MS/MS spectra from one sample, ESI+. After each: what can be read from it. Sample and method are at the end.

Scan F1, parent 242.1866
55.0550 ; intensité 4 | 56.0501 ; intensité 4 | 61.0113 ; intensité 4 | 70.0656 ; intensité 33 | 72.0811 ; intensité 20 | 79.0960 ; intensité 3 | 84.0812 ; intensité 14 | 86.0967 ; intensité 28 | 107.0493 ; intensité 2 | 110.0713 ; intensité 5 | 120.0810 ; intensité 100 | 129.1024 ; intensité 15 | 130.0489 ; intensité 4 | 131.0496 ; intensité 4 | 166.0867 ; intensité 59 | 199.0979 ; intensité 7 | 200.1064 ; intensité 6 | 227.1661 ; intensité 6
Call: Composition C12H24N3O2+; not identified further. Another ion of the same compound would help confirm this. Observed at 1.1 min.
Peak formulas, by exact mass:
70.0656: C4H8N+
72.0811: C4H10N+
84.0812: C5H10N+
86.0967: C5H12N+
110.0713: C5H8N3+
120.0810: C8H10N+
129.1024: C6H13N2O+

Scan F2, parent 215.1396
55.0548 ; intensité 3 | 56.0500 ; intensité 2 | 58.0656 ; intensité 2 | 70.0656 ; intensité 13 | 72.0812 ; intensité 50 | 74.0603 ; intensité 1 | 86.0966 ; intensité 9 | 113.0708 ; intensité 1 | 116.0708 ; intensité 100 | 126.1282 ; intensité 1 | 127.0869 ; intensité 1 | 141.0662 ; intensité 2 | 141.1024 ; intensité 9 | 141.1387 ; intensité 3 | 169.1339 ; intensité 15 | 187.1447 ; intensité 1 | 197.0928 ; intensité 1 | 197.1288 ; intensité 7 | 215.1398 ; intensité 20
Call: C10H18N2O3, [M+H]+: Valylproline or an isomer (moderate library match). CC(C)C(N)C(=O)N1CCCC1C(=O)O. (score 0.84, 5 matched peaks). Observed at 1.2 min.
Peak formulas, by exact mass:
55.0548: C4H7+
70.0656: C4H8N+
72.0812: C4H10N+
74.0603: C3H8NO+
86.0966: C5H12N+
116.0708: C5H10NO2+
127.0869: C6H11N2O+
215.1398: C10H19N2O3+ precursor

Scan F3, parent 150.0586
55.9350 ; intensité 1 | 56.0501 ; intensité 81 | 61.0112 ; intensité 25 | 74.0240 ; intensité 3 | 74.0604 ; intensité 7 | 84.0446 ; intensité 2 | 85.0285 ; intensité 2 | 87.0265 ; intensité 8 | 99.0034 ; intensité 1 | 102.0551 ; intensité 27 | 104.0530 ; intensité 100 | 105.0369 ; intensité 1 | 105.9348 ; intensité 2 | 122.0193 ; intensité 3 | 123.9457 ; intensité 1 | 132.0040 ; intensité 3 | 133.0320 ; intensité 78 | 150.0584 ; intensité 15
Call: Neutral formula C5H11NO2S ([M+H]+); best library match Methionine, SMILES CSCCC(N)C(=O)O. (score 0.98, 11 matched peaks). Observed at 0.8 min.
Peak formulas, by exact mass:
56.0501: C3H6N+
61.0112: C2H5S+
74.0240: C2H4NO2+
74.0604: C3H8NO+
84.0446: C4H6NO+
85.0285: C4H5O2+
87.0265: C4H7S+
102.0551: C4H8NO2+
104.0530: C4H10NS+
105.0369: C4H9OS+
133.0320: C5H9O2S+
150.0584: C5H12NO2S+ precursor

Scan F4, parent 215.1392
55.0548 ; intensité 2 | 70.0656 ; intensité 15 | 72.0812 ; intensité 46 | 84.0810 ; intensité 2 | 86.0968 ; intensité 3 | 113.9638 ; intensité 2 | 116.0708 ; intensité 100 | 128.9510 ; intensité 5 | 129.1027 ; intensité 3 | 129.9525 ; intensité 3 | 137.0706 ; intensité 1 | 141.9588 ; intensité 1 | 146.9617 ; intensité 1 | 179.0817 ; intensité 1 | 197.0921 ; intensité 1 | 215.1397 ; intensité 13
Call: [M+H]+ of Valylproline (C10H18N2O3); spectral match. CC(C)C(N)C(=O)N1CCCC1C(=O)O Regioisomers cannot be ruled out by MS2. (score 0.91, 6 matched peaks). Observed at 0.9 min.
Peak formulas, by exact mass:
55.0548: C4H7+
70.0656: C4H8N+ pyrrolinium (proline/pyrrolidine immonium)
72.0812: C4H10N+ valine immonium
84.0810: C5H10N+
86.0968: C5H12N+
116.0708: C5H10NO2+ (*N1CCCC1C(=O)O)
129.1027: C6H13N2O+
215.1397: C10H19N2O3+ precursor

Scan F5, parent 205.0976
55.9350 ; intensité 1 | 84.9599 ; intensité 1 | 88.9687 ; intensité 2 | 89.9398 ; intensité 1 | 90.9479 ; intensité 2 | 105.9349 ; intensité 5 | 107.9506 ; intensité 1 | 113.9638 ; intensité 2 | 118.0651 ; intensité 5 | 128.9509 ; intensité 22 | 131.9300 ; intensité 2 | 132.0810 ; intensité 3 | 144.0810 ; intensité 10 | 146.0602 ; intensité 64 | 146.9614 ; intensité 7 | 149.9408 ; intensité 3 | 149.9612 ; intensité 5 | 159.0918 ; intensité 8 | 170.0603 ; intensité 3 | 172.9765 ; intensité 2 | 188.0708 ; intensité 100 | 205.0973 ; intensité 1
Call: Neutral formula C11H12N2O2 ([M+H]+); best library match Tryptophan, SMILES NC(Cc1c[nH]c2ccccc12)C(=O)O. Alternative with the same formula: O=C(O)CNCc1c[nH]c2ccccc12. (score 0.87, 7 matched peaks). Observed at 0.8 min.
Peak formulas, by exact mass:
118.0651: C8H8N+
132.0810: C9H10N+
144.0810: C10H10N+
146.0602: C9H8NO+
159.0918: C10H11N2+
170.0603: C11H8NO+
188.0708: C11H10NO2+
205.0973: C11H13N2O2+ precursor

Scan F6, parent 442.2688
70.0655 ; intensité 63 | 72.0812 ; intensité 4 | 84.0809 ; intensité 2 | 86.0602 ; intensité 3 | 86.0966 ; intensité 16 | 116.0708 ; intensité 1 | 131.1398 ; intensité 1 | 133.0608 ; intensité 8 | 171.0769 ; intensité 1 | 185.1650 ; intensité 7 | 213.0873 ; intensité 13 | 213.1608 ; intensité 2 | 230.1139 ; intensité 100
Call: C20H36N5O6+; most likely C20H35N5O6 as [M+H]+. No structure assigned. Observed at 1.2 min.
Chance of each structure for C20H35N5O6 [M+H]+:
CC(C)CC(N)C(=O)NC(C(=O)N1CCCC1C(=O)NC(CC(N)=O)C(=O)O)C(C)C (in silico), p=0.07
CCC(C)C(N)C(=O)NC(C(=O)N1CCCC1C(=O)NC(CC(N)=O)C(=O)O)C(C)C (in silico), p=0.04
none of these, p=0.89
Peak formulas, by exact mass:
70.0655: C4H8N+
86.0966: C5H12N+
133.0608: C4H9N2O3+
185.1650: C10H21N2O+
213.0873: C9H13N2O4+
230.1139: C9H16N3O4+

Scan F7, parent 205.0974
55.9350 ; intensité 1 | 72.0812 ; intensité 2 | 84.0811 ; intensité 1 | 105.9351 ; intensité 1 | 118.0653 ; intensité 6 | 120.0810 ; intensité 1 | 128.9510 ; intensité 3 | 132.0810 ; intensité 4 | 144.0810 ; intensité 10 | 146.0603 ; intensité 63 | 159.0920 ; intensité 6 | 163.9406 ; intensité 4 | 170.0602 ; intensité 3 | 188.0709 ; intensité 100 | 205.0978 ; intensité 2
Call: Neutral formula C11H12N2O2 ([M+H]+); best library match Tryptophan, SMILES NC(Cc1c[nH]c2ccccc12)C(=O)O. The isomer O=C(O)CNCc1c[nH]c2ccccc12 fits about as well. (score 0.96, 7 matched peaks). Observed at 1.0 min.
Peak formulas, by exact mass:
118.0653: C8H8N+
132.0810: C9H10N+
144.0810: C10H10N+
146.0603: C9H8NO+
159.0920: C10H11N2+
170.0602: C11H8NO+
188.0709: C11H10NO2+
205.0978: C11H13N2O2+ precursor

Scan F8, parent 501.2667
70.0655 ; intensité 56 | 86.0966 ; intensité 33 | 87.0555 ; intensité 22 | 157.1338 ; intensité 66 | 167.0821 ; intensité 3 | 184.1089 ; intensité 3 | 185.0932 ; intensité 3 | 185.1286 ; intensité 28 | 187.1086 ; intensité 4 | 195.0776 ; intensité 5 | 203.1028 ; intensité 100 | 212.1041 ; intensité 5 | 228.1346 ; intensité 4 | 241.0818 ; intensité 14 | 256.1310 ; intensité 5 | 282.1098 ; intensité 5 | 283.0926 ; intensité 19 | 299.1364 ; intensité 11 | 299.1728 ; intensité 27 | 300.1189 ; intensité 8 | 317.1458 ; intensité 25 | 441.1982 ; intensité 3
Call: C21H37N6O8+; most likely C21H36N6O8 as [M+H]+. No structure assigned. Observed at 1.1 min.
Chance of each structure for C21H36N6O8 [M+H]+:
CC(C)CC(NC(=O)C(C)N)C(=O)NC(CC(N)=O)C(=O)N1CCCC1C(=O)NC(CO)C(=O)O (in silico), p=0.16
CC(C)CC(NC(=O)C(C)N)C(=O)NC(CC(N)=O)C(=O)NC(CO)C(=O)N1CCCC1C(=O)O, p=0.03
none of these, p=0.81
Peak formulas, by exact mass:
70.0655: C4H8N+
86.0966: C5H12N+
87.0555: C3H7N2O+
157.1338: C8H17N2O+
185.1286: C9H17N2O2+
195.0776: C9H11N2O3+
203.1028: C8H15N2O4+
212.1041: C9H14N3O3+
241.0818: C10H13N2O5+
282.1098: C12H16N3O5+
283.0926: C12H15N2O6+
300.1189: C12H18N3O6+
317.1458: C12H21N4O6+

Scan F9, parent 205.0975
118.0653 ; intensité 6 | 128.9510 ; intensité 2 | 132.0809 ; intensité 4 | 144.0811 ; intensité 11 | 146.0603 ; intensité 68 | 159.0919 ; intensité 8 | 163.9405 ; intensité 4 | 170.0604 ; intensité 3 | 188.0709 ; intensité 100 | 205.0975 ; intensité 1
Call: [M+H]+ of Tryptophan (C11H12N2O2); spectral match. [nH]1cc(CC(N)C(=O)O)c2ccccc12 The spectrum does not separate it from O=C(O)CNCc1c[nH]c2ccccc12. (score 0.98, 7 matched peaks). Observed at 1.1 min.
Peak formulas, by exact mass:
118.0653: C8H8N+
132.0809: C9H10N+
144.0811: C10H10N+
146.0603: C9H8NO+
159.0919: C10H11N2+
170.0604: C11H8NO+
188.0709: C11H10NO2+
205.0975: C11H13N2O2+ precursor

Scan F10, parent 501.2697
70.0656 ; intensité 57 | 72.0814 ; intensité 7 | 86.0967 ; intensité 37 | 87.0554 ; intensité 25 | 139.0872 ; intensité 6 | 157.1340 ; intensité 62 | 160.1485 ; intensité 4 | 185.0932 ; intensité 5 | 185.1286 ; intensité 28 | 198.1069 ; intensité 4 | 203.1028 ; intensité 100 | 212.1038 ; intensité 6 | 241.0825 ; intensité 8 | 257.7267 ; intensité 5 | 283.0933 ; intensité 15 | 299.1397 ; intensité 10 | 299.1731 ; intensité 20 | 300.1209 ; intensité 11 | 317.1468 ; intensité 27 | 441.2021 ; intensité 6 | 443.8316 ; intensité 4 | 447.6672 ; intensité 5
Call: C21H37N6O8+; most likely C21H36N6O8 as [M+H]+. No structure assigned. Observed at 1.1 min.
Chance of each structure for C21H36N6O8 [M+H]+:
CC(C)CC(NC(=O)C(C)N)C(=O)NC(CC(N)=O)C(=O)N1CCCC1C(=O)NC(CO)C(=O)O (in silico), p=0.16
CC(C)CC(NC(=O)C(C)N)C(=O)NC(CC(N)=O)C(=O)NC(CO)C(=O)N1CCCC1C(=O)O, p=0.03
none of these, p=0.81
Peak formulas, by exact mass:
70.0656: C4H8N+
72.0814: C4H10N+
86.0967: C5H12N+
87.0554: C3H7N2O+
139.0872: C7H11N2O+
157.1340: C8H17N2O+
185.0932: C8H13N2O3+
185.1286: C9H17N2O2+
203.1028: C8H15N2O4+
212.1038: C9H14N3O3+
241.0825: C10H13N2O5+
283.0933: C12H15N2O6+
299.1731: C15H25NO5+•
300.1209: C14H20O7+•
317.1468: C12H21N4O6+

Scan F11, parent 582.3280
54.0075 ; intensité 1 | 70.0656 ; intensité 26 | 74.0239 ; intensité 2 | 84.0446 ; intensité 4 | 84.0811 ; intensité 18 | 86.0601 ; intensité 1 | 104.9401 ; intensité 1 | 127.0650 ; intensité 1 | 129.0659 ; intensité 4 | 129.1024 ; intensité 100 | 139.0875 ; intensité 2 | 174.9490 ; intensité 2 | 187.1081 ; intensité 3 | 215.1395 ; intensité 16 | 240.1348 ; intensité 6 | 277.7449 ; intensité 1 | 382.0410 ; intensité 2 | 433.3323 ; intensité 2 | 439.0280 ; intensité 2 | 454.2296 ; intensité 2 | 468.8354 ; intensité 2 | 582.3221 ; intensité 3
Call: Composition C26H44N7O8+; not identified further. Observed at 1.1 min.
Peak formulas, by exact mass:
70.0656: C4H8N+
84.0446: C4H6NO+
84.0811: C5H10N+
129.0659: C5H9N2O2+
129.1024: C6H13N2O+
215.1395: C10H19N2O3+
240.1348: C11H18N3O3+
582.3221: C26H44N7O8+ precursor

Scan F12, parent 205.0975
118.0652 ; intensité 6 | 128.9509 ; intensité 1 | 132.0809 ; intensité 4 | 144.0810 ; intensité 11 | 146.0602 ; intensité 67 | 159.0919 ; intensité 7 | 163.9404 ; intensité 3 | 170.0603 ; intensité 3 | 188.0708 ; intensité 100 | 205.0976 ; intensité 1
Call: [M+H]+ of Tryptophan (C11H12N2O2); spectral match. C(N)(Cc1c[nH]c2ccccc12)C(=O)O The spectrum does not separate it from O=C(O)CNCc1c[nH]c2ccccc12. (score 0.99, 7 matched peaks). Observed at 1.2 min.
Peak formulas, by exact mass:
118.0652: C8H8N+
132.0809: C9H10N+
144.0810: C10H10N+
146.0602: C9H8NO+
159.0919: C10H11N2+
170.0603: C11H8NO+
188.0708: C11H10NO2+
205.0976: C11H13N2O2+ precursor

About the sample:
Sample origin: Gordonibacter urolithinfaciens
Acquired on: Q Exactive
Sample metadata: method: C18 reverse phase, positive mode, Q Exactive; extract: methanol-water (1:1); setting: anaerobic culture; medium: diluted BHI (5x) with added chemical compounds; time: 120 h
Study: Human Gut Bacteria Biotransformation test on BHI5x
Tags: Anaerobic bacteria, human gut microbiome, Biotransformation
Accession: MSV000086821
